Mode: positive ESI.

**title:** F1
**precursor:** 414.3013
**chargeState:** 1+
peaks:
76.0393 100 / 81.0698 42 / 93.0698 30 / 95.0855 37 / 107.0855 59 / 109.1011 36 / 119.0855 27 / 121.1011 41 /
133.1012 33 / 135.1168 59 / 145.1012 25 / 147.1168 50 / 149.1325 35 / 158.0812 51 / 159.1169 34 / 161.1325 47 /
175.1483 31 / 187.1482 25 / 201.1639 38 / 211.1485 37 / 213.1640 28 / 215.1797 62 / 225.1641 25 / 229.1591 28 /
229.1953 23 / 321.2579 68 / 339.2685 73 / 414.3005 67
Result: Fragment formulas: 339.2685 C24H35O+, 321.2579 C24H33+, 215.1797 C16H23+, 135.1168 C10H15+, 107.0855 C8H11+, 76.0393 C2H6NO2+. C26H43NO5, seen as [M+H-2H2O]+. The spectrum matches Glycoursodeoxycholic acid, CC(CCC(=O)NCC(=O)O)C1CCC2C3C(O)CC4CC(O)CCC4(C)C3CCC12C (MSI level 2). The spectrum does not separate it from glycodeoxycholic acid (CC(CCC(=O)NCC(=O)O)C1CCC2C3CCC4CC(O)CCC4(C)C3CC(O)C12C). Retention 617 s.

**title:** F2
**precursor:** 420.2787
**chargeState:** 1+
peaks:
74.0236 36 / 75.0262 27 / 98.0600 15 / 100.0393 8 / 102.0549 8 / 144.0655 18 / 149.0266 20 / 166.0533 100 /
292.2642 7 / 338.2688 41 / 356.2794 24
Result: C21H42NO5S+; most likely C21H41NO5S as [M+H]+. No structure assigned. Likely class: Carboxylic acids and derivatives. Retention 601 s.
Candidates for C21H41NO5S [M+H]+, with the chance of each: 15% CCCCCCCCCCCCCC(O)CC(=O)NC(CCS(C)=O)C(=O)O (in silico) | 85% other

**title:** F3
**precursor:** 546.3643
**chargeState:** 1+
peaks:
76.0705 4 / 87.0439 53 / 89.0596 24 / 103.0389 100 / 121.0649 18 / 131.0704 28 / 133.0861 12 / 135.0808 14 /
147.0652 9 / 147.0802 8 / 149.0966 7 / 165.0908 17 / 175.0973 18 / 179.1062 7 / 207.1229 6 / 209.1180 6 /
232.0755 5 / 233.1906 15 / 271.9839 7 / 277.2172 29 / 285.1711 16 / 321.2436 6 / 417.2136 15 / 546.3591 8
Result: C28H52NO9+; most likely C28H48O9 as [M+NH4]+. No structure assigned. Retention 614 s.
Candidates for C28H48O9 [M+NH4]+, with the chance of each: 22% CC(C)(C)CC(C)(C)c1ccc(OCCOCCOCCOCCOCCOCCOCC(=O)O)cc1 (in silico) | 6% CCCCCCCCc1ccc(OCCOCCOCCOCCOCCOCCOCC(=O)O)cc1 | 72% other

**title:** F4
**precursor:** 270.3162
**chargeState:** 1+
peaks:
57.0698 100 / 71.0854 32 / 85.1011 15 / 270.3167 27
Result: The ion is C18H40N+. Likely class: Organonitrogen compounds. Retention 601 s.

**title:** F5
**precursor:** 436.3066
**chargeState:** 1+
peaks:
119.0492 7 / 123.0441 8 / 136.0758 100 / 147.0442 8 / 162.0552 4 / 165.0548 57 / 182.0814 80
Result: Peaks explained: 182.0814 C9H12NO3+, 136.0758 C8H10NO+. C25H42NO5+; most likely C25H41NO5 as [M+H]+. No structure assigned. Retention 625 s.

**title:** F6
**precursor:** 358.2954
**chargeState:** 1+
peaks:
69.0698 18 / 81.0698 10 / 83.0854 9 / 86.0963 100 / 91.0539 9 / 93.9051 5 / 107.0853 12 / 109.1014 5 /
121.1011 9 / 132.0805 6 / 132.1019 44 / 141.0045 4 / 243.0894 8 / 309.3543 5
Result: Assigned ions: 132.1019 C6H14NO2+, 121.1011 C9H13+, 107.0853 C8H11+, 86.0963 C5H12N+, 81.0698 C6H9+, 69.0698 C5H9+. The ion is C20H40NO4+. Retention 622 s.

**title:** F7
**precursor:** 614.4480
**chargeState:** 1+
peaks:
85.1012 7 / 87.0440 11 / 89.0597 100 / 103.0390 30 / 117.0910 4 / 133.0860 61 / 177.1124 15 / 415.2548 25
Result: Level 3: related to the [M+NH4]+ ion of Polidocanol, CCCCCCCCCCCCOCCOCCOCCOCCOCCOCCOCCOCCOCCO, with +O -H2 (+13.9793 Da). That gives C30H60O11 ([M+NH4]+). The scaffold is a hypothesis. Retention 651 s.

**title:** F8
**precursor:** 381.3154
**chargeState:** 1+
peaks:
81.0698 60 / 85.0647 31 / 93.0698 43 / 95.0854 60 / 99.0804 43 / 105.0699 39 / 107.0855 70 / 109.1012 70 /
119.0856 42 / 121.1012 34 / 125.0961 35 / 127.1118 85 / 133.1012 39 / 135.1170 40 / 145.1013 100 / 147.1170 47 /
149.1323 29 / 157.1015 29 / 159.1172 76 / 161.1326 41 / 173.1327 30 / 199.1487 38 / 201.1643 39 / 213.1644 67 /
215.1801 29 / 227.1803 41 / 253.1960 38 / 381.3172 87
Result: Assigned ions: 159.1172 C12H15+, 145.1013 C11H13+, 127.1118 C8H15O+. The ion is C27H41O+. Retention 597 s.

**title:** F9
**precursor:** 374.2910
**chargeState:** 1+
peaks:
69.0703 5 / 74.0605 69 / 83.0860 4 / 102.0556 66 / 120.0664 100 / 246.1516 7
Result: C20H40NO5+; most likely C20H39NO5 as [M+H]+. No structure assigned. Retention 618 s.
Candidates for C20H39NO5 [M+H]+, with the chance of each: 5% CC(O)C(NC(=O)CCCCCCCCCCCCCCCO)C(=O)O (in silico) | 5% CCCCCCC(O)CCCCCCCCC(=O)NC(C(=O)O)C(C)O (in silico) | 3% CCCCCCCCCCCCCCC(O)C(=O)NC(C(=O)O)C(C)O (in silico) | 87% other

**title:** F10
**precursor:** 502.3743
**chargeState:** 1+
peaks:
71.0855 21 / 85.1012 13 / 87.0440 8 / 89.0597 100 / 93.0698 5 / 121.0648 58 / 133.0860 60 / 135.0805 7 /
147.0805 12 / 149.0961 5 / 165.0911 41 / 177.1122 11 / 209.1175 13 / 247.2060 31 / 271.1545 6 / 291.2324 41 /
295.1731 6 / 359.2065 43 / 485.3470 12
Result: Peaks explained: 359.2065 C18H31O7+, 247.2060 C17H27O+, 209.1175 C12H17O3+, 165.0911 C10H13O2+, 121.0648 C8H9O+, 71.0855 C5H11+. The ion is C27H52NO7+. Likely class: Benzene and substituted derivatives. Retention 640 s.

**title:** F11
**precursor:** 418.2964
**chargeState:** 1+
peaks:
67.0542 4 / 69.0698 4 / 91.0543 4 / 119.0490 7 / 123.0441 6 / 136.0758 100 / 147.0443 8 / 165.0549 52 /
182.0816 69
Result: C25H40NO4+; most likely C25H39NO4 as [M+H]+. No structure assigned. Likely class: Carboxylic acids and derivatives. Retention 624 s.

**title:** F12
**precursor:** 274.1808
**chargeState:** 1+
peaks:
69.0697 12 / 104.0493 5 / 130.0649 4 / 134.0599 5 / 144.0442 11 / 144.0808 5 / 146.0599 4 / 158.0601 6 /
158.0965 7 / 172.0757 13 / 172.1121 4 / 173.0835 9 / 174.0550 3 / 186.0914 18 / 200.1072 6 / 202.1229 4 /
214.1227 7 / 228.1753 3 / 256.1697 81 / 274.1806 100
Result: Fragments: 256.1697 C17H22NO+, 186.0914 C12H12NO+, 172.0757 C11H10NO+, 69.0697 C5H9+. C17H24NO2+; most likely C17H23NO2 as [M+H]+. No structure assigned. Retention 625 s.

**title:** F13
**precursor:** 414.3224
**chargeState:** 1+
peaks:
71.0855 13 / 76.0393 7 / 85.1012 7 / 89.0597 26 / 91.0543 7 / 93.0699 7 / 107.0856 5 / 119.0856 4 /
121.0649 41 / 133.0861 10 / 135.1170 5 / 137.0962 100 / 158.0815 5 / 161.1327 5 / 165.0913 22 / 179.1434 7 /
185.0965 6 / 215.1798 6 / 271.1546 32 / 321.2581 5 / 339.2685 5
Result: Main product ions: 137.0962 C9H13O+, 121.0649 C8H9O+. The ion is C23H44NO5+. Retention 640 s.

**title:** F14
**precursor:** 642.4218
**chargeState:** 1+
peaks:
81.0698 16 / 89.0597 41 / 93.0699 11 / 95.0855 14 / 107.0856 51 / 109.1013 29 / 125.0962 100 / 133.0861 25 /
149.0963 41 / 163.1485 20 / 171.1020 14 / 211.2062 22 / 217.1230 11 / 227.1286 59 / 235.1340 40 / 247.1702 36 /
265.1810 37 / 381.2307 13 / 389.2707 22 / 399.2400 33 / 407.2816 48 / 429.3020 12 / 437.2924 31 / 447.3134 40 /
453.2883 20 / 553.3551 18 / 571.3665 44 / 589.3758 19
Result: C34H60NO10+; most likely C34H56O10 as [M+NH4]+. No structure assigned. Retention 627 s.

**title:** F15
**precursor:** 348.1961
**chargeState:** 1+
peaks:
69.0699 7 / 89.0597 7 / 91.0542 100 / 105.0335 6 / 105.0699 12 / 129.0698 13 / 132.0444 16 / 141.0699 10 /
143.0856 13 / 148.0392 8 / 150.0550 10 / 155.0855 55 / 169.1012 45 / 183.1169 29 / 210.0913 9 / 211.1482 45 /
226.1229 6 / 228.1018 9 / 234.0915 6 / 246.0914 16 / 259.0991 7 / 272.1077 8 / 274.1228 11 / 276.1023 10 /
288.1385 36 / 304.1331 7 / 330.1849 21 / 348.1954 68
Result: The ion is C23H26NO2+. Retention 638 s.

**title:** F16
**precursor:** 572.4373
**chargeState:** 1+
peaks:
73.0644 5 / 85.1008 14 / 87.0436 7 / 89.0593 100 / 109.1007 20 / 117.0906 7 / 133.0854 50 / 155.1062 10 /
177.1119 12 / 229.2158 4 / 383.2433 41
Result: Main product ions: 177.1119 C8H17O4+, 155.1062 C9H15O2+, 133.0854 C6H13O3+, 109.1007 C8H13+, 89.0593 C4H9O2+, 85.1008 C6H13+. C28H62NO10+; most likely C28H58O10 as [M+NH4]+. No structure assigned. Likely class: Organooxygen compounds. Retention 612 s.
Candidates for C28H58O10 [M+NH4]+, with the chance of each: 53% CCCCCCCCCCOCCOCCOCCOCCOCCOCCOCCOCCOCCO | 4% CC(C)CCCCCCCOCCOCCOCCOCCOCCOCCOCCOCCOCCO | 43% other

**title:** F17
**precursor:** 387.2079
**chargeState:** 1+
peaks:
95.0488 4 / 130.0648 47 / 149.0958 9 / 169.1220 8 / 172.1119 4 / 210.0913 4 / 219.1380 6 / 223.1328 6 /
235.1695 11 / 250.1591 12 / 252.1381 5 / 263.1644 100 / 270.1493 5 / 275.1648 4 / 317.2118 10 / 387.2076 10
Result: Peaks explained: 263.1644 C16H23O3+, 130.0648 C9H8N+. Best formula C22H27FN2O3 as [M+H]+; not identified further. Retention 635 s.

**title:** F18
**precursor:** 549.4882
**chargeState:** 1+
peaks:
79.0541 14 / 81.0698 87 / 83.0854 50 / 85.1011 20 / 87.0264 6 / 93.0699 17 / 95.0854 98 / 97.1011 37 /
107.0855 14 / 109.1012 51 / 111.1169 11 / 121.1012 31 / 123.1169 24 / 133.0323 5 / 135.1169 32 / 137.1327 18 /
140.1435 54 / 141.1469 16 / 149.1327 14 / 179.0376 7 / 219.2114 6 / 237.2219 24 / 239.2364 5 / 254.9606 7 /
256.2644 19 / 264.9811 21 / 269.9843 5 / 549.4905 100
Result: Assigned ions: 109.1012 C8H13+, 95.0854 C7H11+, 81.0698 C6H9+. C35H65O4+; most likely C35H66O5 as [M+H-H2O]+. No structure assigned. Likely class: Glycerolipids. Retention 615 s.

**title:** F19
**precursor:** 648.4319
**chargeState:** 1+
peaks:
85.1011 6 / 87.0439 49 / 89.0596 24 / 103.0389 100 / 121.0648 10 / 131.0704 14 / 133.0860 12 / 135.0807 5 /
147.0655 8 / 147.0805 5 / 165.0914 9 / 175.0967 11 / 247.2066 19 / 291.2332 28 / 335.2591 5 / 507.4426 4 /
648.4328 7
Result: Peaks explained: 291.2332 C19H31O2+, 103.0389 C4H7O3+, 87.0439 C4H7O2+. C33H62NO11+; most likely C33H58O11 as [M+NH4]+. No structure assigned. Retention 634 s.
Candidates for C33H58O11 [M+NH4]+, with the chance of each: 11% CCCCCCCCCc1ccc(OCCOCCOCCOCCOCCOCCOCCOCCOCC(=O)O)cc1 (in silico) | 5% CCC(C)CCC(CC)c1ccc(OCCOCCOCCOCCOCCOCCOCCOCCOCC(=O)O)cc1 | 84% other

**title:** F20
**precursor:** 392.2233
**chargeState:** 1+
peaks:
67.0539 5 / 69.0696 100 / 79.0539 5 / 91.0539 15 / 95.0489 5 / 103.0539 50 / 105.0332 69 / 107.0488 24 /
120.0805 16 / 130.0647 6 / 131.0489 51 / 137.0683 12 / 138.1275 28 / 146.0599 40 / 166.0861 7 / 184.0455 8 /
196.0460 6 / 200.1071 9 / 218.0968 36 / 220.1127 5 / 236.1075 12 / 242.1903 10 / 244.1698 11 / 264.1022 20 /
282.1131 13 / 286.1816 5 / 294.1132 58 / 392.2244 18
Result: Peaks explained: 105.0332 C7H5O+, 69.0696 C5H9+. Level 4: C25H30NO3+. Retention 624 s.

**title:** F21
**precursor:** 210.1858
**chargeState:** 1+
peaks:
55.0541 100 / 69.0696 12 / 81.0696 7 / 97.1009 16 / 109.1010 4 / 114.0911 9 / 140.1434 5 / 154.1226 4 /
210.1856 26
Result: Main product ions: 97.1009 C7H13+, 69.0696 C5H9+, 55.0541 C4H7+. The ion is C13H24NO+. Retention 622 s.

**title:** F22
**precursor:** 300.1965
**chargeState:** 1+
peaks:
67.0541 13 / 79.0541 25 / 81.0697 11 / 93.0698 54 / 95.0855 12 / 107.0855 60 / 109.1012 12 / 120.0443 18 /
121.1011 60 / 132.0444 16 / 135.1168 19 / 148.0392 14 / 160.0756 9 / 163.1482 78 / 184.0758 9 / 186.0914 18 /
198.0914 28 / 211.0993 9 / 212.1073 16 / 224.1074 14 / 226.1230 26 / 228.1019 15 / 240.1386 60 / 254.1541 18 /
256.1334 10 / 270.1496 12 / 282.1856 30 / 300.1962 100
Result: Fragments: 240.1386 C16H18NO+, 163.1482 C12H19+, 121.1011 C9H13+, 107.0855 C8H11+. C19H26NO2+; most likely C19H25NO2 as [M+H]+. No structure assigned. Retention 642 s.

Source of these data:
Species: Burkholderia
Instrument: Orbitrap ID-X
Preparation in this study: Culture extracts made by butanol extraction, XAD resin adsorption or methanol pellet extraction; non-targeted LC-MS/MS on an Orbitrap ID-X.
Run details: extract: butanol; method: Orbitrap ID-X LC-MS/MS; medium: 2S4G
Project: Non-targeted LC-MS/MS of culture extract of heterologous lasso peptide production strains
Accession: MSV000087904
